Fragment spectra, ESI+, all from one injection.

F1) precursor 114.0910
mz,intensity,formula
114.0902,999,C6H12NO+ (precursor)
106.0481,107,
97.0643,132,C6H9O+ (NH3 lost)
87.0429,116,
85.0646,127,C5H9O+ (CH3N lost)
-> Ion formula C6H12NO+; adduct and structure open. Estimated probability 0.95. tR 0.9 min.

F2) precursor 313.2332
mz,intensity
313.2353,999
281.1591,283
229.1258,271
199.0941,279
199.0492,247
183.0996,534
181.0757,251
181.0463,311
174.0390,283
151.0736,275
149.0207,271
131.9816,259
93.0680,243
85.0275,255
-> Unassigned. tR 1.1 min.

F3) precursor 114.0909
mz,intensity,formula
114.0910,999,C6H12NO+ (precursor)
97.0638,196,C6H9O+ (NH3 lost)
96.0548,49,
87.0429,67,
86.0664,20,
85.0655,69,C5H9O+ (CH3N lost)
-> Ion formula C6H12NO+; adduct and structure open. Estimated probability 0.92. tR 1.4 min.

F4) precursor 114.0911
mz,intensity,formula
114.0914,999,C6H12NO+ (precursor)
97.0640,230,C6H9O+ (NH3 lost)
95.0850,80,
-> Ion formula C6H12NO+; adduct and structure open. Estimated probability 0.93. tR 2.0 min.

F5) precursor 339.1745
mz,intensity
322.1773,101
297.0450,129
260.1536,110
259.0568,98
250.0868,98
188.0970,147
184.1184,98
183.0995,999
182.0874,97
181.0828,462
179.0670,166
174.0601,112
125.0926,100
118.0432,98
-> No annotation. tR 2.1 min.

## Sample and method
Listed for the study as a whole: Homo sapiens, environmental samples
Acquired on: maXis
Preparation in this study: Swab samples extracted and analysed by LC-MS/MS on a maXis QTOF instrument; samples run in 96-well plates.
Sample metadata: material: house floor surface
Dataset: Amazon skin and environmental samples
Keywords: Amazon, skin, environment
